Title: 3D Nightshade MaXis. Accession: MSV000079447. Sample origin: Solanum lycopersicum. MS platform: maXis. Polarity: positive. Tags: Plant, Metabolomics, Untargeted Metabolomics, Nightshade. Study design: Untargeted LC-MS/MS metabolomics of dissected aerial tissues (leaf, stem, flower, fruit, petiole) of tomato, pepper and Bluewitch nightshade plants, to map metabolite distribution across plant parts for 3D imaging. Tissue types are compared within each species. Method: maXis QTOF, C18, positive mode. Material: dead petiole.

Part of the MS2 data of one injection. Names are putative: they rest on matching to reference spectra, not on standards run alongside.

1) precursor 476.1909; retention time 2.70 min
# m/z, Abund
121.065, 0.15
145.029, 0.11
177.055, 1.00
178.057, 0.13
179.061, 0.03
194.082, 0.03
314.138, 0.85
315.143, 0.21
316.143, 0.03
Likely formula C24H29NO9 ([M+H]+, ion C24H30NO9+). Likely class: Organooxygen compounds.
Ranked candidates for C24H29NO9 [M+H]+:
  0.47 COc1cc(C=CC(=O)NCCc2ccc(O)cc2)ccc1OC1OC(CO)C(O)C(O)C1O
  0.30 N-feruloyl tyramine-4-O-glucoside, COc1cc(C=CC(=O)NCCc2ccc(OC3OC(CO)C(O)C(O)C3O)cc2)ccc1O
  0.23 not listed
Peak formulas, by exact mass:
  121.065 C8H9O+
  145.029 C9H5O2+
  177.055 C10H9O3+
  314.138 C18H20NO4+

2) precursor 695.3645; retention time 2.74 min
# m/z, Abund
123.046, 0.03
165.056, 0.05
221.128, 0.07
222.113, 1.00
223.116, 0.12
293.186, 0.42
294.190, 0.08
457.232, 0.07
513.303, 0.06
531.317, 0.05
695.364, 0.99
Likely formula C37H50N4O9 ([M+H]+, ion C37H51N4O9+). Likely class: Phenols.
Ranked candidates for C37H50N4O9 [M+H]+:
  0.19 NCCCN(CCCCN(CCCNC(=O)CCc1ccc(O)c(O)c1)C(=O)CCc1ccc(O)c(O)c1)C(=O)CCc1ccc(O)c(O)c1
  0.19 O=C(CCc1ccc(O)c(O)c1)NCCCNCCCCN(CCCNC(=O)CCc1ccc(O)c(O)c1)C(=O)CCc1ccc(O)c(O)c1 (in silico)
  0.62 not listed
Peak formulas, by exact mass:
  221.128 C12H17N2O2+
  222.113 C12H16NO3+
  293.186 C16H25N2O3+
  695.364 C37H51N4O9+ precursor

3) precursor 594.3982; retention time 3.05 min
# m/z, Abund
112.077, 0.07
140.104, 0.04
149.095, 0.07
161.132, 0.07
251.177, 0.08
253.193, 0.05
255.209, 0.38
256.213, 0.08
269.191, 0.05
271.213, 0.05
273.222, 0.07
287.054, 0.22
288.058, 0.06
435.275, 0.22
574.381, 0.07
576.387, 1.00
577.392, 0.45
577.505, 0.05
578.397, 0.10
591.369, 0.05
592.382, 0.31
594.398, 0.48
Likely formula C33H55NO8 ([M+H]+, ion C33H56NO8+). Likely class: Steroids and steroid derivatives.
Ranked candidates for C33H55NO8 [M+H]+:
  0.18 CC1CNC2(OC3CC4C5CCC6CC(OC7OC(CO)C(O)C(O)C7O)CCC6(C)C5CCC4(C)C3C2C)C(O)C1 (in silico)
  0.82 not listed
Peak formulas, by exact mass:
  112.077 C6H10NO+
  161.132 C12H17+
  269.191 C19H25O+
  273.222 C19H29O+
  287.054 C15H11O6+
  435.275 C25H39O6+
  576.387 C33H54NO7+ (loss of H2O)
  594.398 C33H56NO8+ precursor

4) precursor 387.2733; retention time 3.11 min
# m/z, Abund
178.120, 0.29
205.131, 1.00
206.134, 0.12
Composition C20H36N4NaO2+; not identified further.
Peak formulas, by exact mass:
  178.120 C9H17NNaO+
  205.131 C10H18N2NaO+

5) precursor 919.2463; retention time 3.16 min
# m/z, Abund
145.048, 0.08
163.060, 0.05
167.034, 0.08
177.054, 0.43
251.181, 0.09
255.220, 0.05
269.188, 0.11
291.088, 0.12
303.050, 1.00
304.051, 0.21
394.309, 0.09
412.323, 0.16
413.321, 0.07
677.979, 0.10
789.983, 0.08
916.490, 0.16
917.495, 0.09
Composition C42H47O23+; not identified further. Likely class: Flavonoids.
Peak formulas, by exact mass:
  163.060 C6H11O5+
  167.034 C8H7O4+
  177.054 C10H9O3+
  251.181 C19H23+
  291.088 C15H15O6+
  303.050 C15H11O7+
  413.321 C31H41+

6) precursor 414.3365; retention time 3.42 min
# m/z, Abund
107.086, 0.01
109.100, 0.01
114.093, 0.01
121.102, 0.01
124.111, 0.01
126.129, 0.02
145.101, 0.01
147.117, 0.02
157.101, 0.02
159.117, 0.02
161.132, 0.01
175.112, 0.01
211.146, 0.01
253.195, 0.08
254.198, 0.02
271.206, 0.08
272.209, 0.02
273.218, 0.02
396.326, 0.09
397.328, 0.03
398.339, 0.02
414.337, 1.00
C27H43NO2, seen as [M+H]+. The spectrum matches Solasodine, CC1CCC2(NC1)OC1CC3C4CC=C5CC(O)CCC5(C)C4CCC3(C)C1C2C (MSI level 2). Belongs to Lipids and lipid-like molecules / Steroids and steroid derivatives.
Peak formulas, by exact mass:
  126.129 C8H16N+
  147.117 C11H15+
  157.101 C12H13+
  159.117 C12H15+
  175.112 C12H15O+
  253.195 C19H25+
  271.206 C19H27O+
  396.326 C27H42NO+ (loss of H2O)
  414.337 C27H44NO2+ precursor

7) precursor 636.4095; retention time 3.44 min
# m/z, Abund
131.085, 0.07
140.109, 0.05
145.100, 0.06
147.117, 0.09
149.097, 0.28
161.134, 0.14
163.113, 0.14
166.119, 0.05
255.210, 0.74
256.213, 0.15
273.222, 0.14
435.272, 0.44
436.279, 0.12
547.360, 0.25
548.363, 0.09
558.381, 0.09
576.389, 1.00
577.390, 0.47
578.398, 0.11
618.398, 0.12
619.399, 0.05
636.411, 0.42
Likely formula C35H57NO9 ([M+H]+, ion C35H58NO9+). Likely class: Steroids and steroid derivatives.
Ranked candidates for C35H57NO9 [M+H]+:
  0.19 CC(=O)OC1CC(C)CNC12OC1CC3C4CCC5CC(OC6OC(CO)C(O)C(O)C6O)CCC5(C)C4CCC3(C)C1C2C (in silico)
  0.81 not listed
Peak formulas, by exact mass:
  131.085 C10H11+
  147.117 C11H15+
  149.097 C10H13O+
  161.134 C12H17+
  163.113 C11H15O+
  255.210 C19H27+
  273.222 C19H29O+
  435.272 C25H39O6+
  547.360 C32H51O7+ (loss of C3H7NO2)
  558.381 C33H52NO6+ (loss of C2H6O3)
  576.389 C33H54NO7+ (loss of C2H4O2)
  618.398 C35H56NO8+ (loss of H2O)
  636.411 C35H58NO9+ precursor

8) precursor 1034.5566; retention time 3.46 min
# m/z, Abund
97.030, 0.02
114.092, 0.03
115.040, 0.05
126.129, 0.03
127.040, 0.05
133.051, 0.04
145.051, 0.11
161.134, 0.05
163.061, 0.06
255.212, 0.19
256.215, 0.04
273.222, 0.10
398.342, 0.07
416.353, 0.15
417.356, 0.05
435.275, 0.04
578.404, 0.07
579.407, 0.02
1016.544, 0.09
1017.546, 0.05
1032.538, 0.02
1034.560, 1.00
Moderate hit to Tomatine, CC1CCC2(NC1)OC1CC3C4CCC5CC(OC6OC(CO)C(OC7OC(CO)C(O)C(OC8OCC(O)C(O)C8O)C7OC7OC(CO)C(O)C(O)C7O)C(O)C6O)CCC5(C)C4CCC3(C)C1C2C; C50H83NO21 as [M+H]+. The formula is firmer than the structure. Class: Lipids and lipid-like molecules > Steroids and steroid derivatives.
Peak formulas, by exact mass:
  97.030 C5H5O2+
  114.092 C6H12NO+
  115.040 C5H7O3+
  126.129 C8H16N+
  127.040 C6H7O3+
  133.051 C5H9O4+
  145.051 C6H9O4+
  161.134 C12H17+
  163.061 C6H11O5+
  255.212 C19H27+
  273.222 C19H29O+
  398.342 C27H44NO+
  416.353 C27H46NO2+
  1016.544 C50H82NO20+ (loss of H2O)
  1034.560 C50H84NO21+ precursor

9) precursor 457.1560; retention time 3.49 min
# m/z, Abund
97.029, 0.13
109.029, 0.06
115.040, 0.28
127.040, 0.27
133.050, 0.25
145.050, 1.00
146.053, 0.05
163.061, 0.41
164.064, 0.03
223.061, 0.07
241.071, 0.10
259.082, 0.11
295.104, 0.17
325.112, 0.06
Composition C17H29O14+; not identified further. Likely class: Organooxygen compounds.
Peak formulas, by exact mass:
  97.029 C5H5O2+
  109.029 C6H5O2+
  115.040 C5H7O3+
  127.040 C6H7O3+
  133.050 C5H9O4+
  145.050 C6H9O4+
  163.061 C6H11O5+
  223.061 C11H11O5+
  241.071 C11H13O6+
  259.082 C11H15O7+
  295.104 C11H19O9+
  325.112 C12H21O10+

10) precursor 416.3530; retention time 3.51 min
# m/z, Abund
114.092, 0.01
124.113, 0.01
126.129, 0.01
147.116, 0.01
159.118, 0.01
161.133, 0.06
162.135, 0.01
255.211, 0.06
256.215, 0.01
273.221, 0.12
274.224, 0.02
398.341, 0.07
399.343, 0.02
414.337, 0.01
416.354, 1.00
[M+H]+ of C27H45NO2. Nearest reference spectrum Tomatidine, CC1CCC2(NC1)OC1CC3C4CCC5CC(O)CCC5(C)C4CCC3(C)C1C2C; the fit is partial, so an isomer is as likely. Class: Lipids and lipid-like molecules / Steroids and steroid derivatives.
Peak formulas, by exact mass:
  114.092 C6H12NO+
  124.113 C8H14N+
  126.129 C8H16N+
  147.116 C11H15+
  159.118 C12H15+
  161.133 C12H17+
  255.211 C19H27+
  273.221 C19H29O+
  398.341 C27H44NO+ (loss of H2O)
  416.354 C27H46NO2+ precursor

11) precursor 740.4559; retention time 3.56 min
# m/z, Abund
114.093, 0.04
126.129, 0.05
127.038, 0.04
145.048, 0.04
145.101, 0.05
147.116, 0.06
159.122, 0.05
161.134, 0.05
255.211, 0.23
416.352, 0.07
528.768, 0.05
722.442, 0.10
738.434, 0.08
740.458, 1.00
Likely formula C39H65NO12 ([M+H]+, ion C39H66NO12+). Likely class: Steroids and steroid derivatives.
Ranked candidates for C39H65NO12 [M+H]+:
  0.16 gamma-Tomatine, CC1CCC2(NC1)OC1CC3C4CCC5CC(OC6OC(CO)C(OC7OC(CO)C(O)C(O)C7O)C(O)C6O)CCC5(C)C4CCC3(C)C1C2C
  0.05 CC1CCC2(NC1)OC1CC3C4CCC5CC(OC6OC(CO)C(O)C(O)C6OC6OC(CO)C(O)C(O)C6O)CCC5(C)C4CCC3(C)C1C2C (in silico)
  0.04 CC1CCC2(NC1)OC1CC3C4CCC5CC(OC6OC(CO)C(O)C(OC7OC(CO)C(O)C(O)C7O)C6O)CCC5(C)C4CCC3(C)C1C2C (in silico)
  0.75 not listed
Peak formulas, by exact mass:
  126.129 C8H16N+
  127.038 C6H7O3+
  145.101 C11H13+
  147.116 C11H15+
  161.134 C12H17+
  255.211 C19H27+
  416.352 C27H46NO2+
  740.458 C39H66NO12+ precursor

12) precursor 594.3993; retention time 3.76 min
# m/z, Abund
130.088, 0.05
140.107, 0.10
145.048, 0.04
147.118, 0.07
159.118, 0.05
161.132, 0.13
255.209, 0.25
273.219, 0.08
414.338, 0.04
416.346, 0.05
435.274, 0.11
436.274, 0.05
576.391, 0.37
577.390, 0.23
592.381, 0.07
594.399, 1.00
Likely formula C33H55NO8 ([M+H]+, ion C33H56NO8+). Likely class: Steroids and steroid derivatives.
Ranked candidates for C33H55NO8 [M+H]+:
  0.18 CC1CNC2(OC3CC4C5CCC6CC(OC7OC(CO)C(O)C(O)C7O)CCC6(C)C5CCC4(C)C3C2C)C(O)C1 (in silico)
  0.82 not listed
Peak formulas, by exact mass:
  140.107 C8H14NO+
  147.118 C11H15+
  159.118 C12H15+
  161.132 C12H17+
  255.209 C19H27+
  414.338 C27H44NO2+
  435.274 C25H39O6+
  576.391 C33H54NO7+ (loss of H2O)
  594.399 C33H56NO8+ precursor
